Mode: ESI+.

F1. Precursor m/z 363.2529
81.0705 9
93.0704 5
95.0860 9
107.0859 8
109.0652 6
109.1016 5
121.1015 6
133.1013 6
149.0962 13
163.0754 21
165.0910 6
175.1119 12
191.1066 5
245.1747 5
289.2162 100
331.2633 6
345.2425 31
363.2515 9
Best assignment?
Ion formula C22H35O4+; adduct and structure open. Confidence 0.99. RT 643 s.
Peak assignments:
363.2515 C22H35O4+ precursor
345.2425 C22H33O3+ (loss of H2O)
289.2162 C19H29O2+ (loss of C3H6O2)
245.1747 C13H25O4+ (loss of C9H10)
191.1066 C12H15O2+ (loss of C10H20O2)
175.1119 C12H15O+ (loss of C10H20O3)
165.0910 C10H13O2+ (loss of C12H22O2)
163.0754 C10H11O2+
149.0962 C10H13O+
109.1016 C8H13+
109.0652 C7H9O+
107.0859 C8H11+
95.0860 C7H11+
93.0704 C7H9+
81.0705 C6H9+

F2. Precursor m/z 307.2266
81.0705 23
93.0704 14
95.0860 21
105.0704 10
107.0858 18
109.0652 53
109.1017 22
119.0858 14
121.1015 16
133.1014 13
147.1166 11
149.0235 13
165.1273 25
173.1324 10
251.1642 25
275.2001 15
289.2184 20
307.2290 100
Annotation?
Ion formula C19H31O3+; adduct and structure open. Confidence 1.00. RT 648 s.
Peak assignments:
307.2290 C19H31O3+ precursor
275.2001 C18H27O2+ (loss of CH4O)
251.1642 C15H23O3+ (loss of C4H8)
173.1324 C13H17+ (loss of C6H14O3)
165.1273 C11H17O+ (loss of C8H14O2)
147.1166 C11H15+ (loss of C8H16O3)
119.0858 C9H11+ (loss of C10H20O3)
109.1017 C8H13+ (loss of C11H18O3)
109.0652 C7H9O+ (loss of C12H22O2)
107.0858 C8H11+
105.0704 C8H9+
95.0860 C7H11+
93.0704 C7H9+
81.0705 C6H9+

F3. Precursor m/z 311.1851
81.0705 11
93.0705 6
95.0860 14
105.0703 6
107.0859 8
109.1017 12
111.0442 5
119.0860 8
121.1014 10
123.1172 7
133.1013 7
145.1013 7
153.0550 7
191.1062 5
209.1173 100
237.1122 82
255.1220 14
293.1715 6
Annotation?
Ion formula C17H27O5+; adduct and structure open. Confidence 0.97. RT 649 s.
Peak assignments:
237.1122 C13H17O4+ (loss of C4H10O)
209.1173 C12H17O3+ (loss of C5H10O2)
191.1062 C12H15O2+ (loss of C5H12O3)
153.0550 C8H9O3+ (loss of C9H18O2)
123.1172 C9H15+ (loss of C8H12O5)
119.0860 C9H11+ (loss of C8H16O5)
111.0442 C6H7O2+
109.1017 C8H13+
107.0859 C8H11+
105.0703 C8H9+
95.0860 C7H11+
93.0705 C7H9+
81.0705 C6H9+

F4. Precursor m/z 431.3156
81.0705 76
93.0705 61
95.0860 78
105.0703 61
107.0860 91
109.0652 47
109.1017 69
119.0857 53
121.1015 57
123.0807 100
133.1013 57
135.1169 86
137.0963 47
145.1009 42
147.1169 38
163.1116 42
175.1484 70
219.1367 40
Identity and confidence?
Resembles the [M+H]+ spectrum of terpestacin (CC1=CCC2(C)C(=O)C(=O)C(=C(C)CO)C2CCC(C)C(O)CCC(C)=CCC1, m/z 403.2843); the precursor differs by +C2H4. Formula C27H42O4, [M+H]+. The scaffold is a hypothesis. RT 656 s.
Peak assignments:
175.1484 C13H19+
163.1116 C11H15O+
147.1169 C11H15+
137.0963 C9H13O+
135.1169 C10H15+
123.0807 C8H11O+
119.0857 C9H11+
109.1017 C8H13+
107.0860 C8H11+
105.0703 C8H9+
95.0860 C7H11+
93.0705 C7H9+
81.0705 C6H9+

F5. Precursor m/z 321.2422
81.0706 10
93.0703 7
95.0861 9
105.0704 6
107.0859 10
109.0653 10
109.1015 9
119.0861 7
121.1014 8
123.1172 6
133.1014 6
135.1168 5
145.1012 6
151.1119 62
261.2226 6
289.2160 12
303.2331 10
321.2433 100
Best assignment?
Ion formula C20H33O3+; adduct and structure open. Confidence 1.00. RT 657 s.
Peak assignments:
321.2433 C20H33O3+ precursor
303.2331 C20H31O2+ (loss of H2O)
289.2160 C19H29O2+ (loss of CH4O)
261.2226 C18H29O+ (loss of C2H4O2)
151.1119 C10H15O+ (loss of C10H18O2)
135.1168 C10H15+ (loss of C10H18O3)
123.1172 C9H15+ (loss of C11H18O3)
119.0861 C9H11+
109.1015 C8H13+
109.0653 C7H9O+
107.0859 C8H11+
105.0704 C8H9+
95.0861 C7H11+
93.0703 C7H9+
81.0706 C6H9+
Possible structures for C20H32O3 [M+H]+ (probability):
11-(3,4-dimethyl-5-propylfuran-2-yl)undec-10-enoic acid, CCCc1oc(C=CCCCCCCCCC(=O)O)c(C)c1C (14%)
not listed (86%)

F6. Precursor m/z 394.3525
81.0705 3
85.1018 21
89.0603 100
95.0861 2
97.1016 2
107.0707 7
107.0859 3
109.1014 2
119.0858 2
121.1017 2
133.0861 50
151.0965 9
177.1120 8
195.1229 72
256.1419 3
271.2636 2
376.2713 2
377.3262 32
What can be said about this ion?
Ion C21H48NO5+, likely [M+NH4]+ of C21H44O5; structure open. Likely class: Organooxygen compounds. Confidence 0.94. RT 658 s.
Peak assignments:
377.3262 C21H45O5+ (loss of NH3)
195.1229 C8H19O5+ (loss of C13H29N)
151.0965 C6H15O4+
107.0707 C4H11O3+
85.1018 C6H13+
Possible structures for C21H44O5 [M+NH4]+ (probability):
2-[2-[2-(2-tridecoxyethoxy)ethoxy]ethoxy]ethanol, CCCCCCCCCCCCCOCCOCCOCCOCCO (13%)
2-[2-[2-(2-tridecan-7-yloxyethoxy)ethoxy]ethoxy]ethanol, CCCCCCC(CCCCCC)OCCOCCOCCOCCO (6%)
CCCCCCCCCCCC(C)OCCOCCOCCOCCO (in silico) (4%)
not listed (77%)

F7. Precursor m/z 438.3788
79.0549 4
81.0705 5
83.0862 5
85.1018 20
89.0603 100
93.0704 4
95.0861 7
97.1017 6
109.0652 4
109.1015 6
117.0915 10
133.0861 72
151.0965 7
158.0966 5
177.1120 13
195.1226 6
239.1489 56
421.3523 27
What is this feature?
Ion C23H52NO6+, likely [M+NH4]+ of C23H48O6; structure open. Likely class: Organooxygen compounds. Confidence 0.96. RT 659 s.
Peak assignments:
421.3523 C23H49O6+ (loss of NH3)
239.1489 C10H23O6+ (loss of C13H29N)
195.1226 C8H19O5+
151.0965 C6H15O4+
117.0915 C6H13O2+
109.1015 C8H13+
109.0652 C7H9O+
97.1017 C7H13+
95.0861 C7H11+
93.0704 C7H9+
85.1018 C6H13+
83.0862 C6H11+
81.0705 C6H9+
Possible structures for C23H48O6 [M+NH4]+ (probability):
2-[2-[2-[2-(2-tridecoxyethoxy)ethoxy]ethoxy]ethoxy]ethanol, CCCCCCCCCCCCCOCCOCCOCCOCCOCCO (30%)
not listed (70%)

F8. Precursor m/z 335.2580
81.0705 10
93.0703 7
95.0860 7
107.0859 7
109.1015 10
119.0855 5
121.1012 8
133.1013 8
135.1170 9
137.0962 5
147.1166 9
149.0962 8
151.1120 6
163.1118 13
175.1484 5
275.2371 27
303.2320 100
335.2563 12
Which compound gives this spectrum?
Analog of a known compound (CC1=C(CCC(C)CC(=O)O)C2(C)CCCC(C)(C)C2C(=O)C1); mass difference +14.0157, +CH2. Ion C21H35O3+, neutral C21H34O3. The link is tentative. RT 663 s.
Peak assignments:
335.2563 C21H35O3+ precursor
303.2320 C20H31O2+ (loss of CH4O)
275.2371 C19H31O+ (loss of C2H4O2)
175.1484 C13H19+ (loss of C8H16O3)
163.1118 C11H15O+ (loss of C10H20O2)
151.1120 C10H15O+ (loss of C11H20O2)
149.0962 C10H13O+ (loss of C11H22O2)
147.1166 C11H15+ (loss of C10H20O3)
137.0962 C9H13O+ (loss of C12H22O2)
135.1170 C10H15+
119.0855 C9H11+
109.1015 C8H13+
107.0859 C8H11+
95.0860 C7H11+
93.0703 C7H9+
81.0705 C6H9+

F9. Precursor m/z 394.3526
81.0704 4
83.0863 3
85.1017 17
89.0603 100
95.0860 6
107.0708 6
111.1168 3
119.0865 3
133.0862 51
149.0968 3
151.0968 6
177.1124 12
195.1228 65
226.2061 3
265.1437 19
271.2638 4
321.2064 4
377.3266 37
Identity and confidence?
Ion C21H48NO5+, likely [M+NH4]+ of C21H44O5; structure open. Likely class: Organooxygen compounds. Confidence 0.94. RT 664 s.
Peak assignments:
377.3266 C21H45O5+ (loss of NH3)
195.1228 C8H19O5+ (loss of C13H29N)
151.0968 C6H15O4+
107.0708 C4H11O3+
95.0860 C7H11+
85.1017 C6H13+
Possible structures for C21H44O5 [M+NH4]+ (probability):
2-[2-[2-(2-tridecoxyethoxy)ethoxy]ethoxy]ethanol, CCCCCCCCCCCCCOCCOCCOCCOCCO (13%)
2-[2-[2-(2-tridecan-7-yloxyethoxy)ethoxy]ethoxy]ethanol, CCCCCCC(CCCCCC)OCCOCCOCCOCCO (6%)
CCCCCCCCCCCC(C)OCCOCCOCCOCCO (in silico) (4%)
not listed (77%)

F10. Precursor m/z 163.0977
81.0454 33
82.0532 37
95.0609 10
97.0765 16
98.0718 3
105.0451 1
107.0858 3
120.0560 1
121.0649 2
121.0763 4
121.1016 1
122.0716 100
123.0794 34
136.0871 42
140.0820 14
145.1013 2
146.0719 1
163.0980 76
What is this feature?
Ion formula C8H11N4+; adduct and structure open. Confidence 1.00. RT 666 s.
Peak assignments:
163.0980 C8H11N4+ precursor
136.0871 C7H10N3+ (loss of HCN)
123.0794 C6H9N3+•
122.0716 C6H8N3+ (loss of C2H3N)
121.0763 C7H9N2+ (loss of CH2N2)
97.0765 C5H9N2+ (loss of C3H2N2)
95.0609 C5H7N2+ (loss of C3H4N2)
81.0454 C4H5N2+ (loss of C4H6N2)

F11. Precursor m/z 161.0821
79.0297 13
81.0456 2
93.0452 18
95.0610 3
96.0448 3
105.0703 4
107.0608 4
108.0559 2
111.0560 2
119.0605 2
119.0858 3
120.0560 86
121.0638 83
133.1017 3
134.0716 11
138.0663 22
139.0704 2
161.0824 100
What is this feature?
Ion formula C8H9N4+; adduct and structure open. Confidence 1.00. RT 666 s.
Peak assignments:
161.0824 C8H9N4+ precursor
134.0716 C7H8N3+ (loss of HCN)
121.0638 C6H7N3+•
120.0560 C6H6N3+ (loss of C2H3N)
107.0608 C6H7N2+ (loss of C2H2N2)
93.0452 C5H5N2+ (loss of C3H4N2)
79.0297 C4H3N2+ (loss of C4H6N2)

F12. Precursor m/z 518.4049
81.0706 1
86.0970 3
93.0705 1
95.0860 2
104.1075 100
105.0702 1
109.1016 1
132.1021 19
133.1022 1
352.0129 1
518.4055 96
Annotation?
Ion formula C28H56NO7+; adduct and structure open. Confidence 0.98. RT 670 s.
Peak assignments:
518.4055 C28H56NO7+ precursor
132.1021 C6H14NO2+
104.1075 C5H14NO+

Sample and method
Source given for the study: environmental samples
Instrument: Q Exactive
Study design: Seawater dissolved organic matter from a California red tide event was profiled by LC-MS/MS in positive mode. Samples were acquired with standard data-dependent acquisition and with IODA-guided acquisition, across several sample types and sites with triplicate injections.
Material: seawater dissolved organic matter
Method: DDA acquisition, positive mode
Data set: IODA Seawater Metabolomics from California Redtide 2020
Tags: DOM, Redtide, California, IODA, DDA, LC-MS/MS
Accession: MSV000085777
